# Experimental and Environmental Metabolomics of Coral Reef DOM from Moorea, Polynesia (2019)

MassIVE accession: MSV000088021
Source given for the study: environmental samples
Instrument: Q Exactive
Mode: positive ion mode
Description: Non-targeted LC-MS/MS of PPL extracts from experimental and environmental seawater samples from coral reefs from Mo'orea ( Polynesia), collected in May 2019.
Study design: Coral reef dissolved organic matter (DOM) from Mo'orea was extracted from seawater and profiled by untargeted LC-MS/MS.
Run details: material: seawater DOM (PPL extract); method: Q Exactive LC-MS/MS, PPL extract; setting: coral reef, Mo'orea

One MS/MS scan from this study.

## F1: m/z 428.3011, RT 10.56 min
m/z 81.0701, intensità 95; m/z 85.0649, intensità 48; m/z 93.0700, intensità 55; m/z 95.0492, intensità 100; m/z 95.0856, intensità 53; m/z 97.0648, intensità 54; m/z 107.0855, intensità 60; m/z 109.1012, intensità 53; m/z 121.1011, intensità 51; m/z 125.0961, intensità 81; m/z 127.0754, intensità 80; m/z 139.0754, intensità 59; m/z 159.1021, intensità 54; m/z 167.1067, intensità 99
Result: Fragments: 167.1067 C10H15O2+, 127.0754 C7H11O2+, 125.0961 C8H13O+, 107.0855 C8H11+, 95.0492 C6H7O+, 81.0701 C6H9+. Ion formula C23H42NO6+; adduct and structure open.
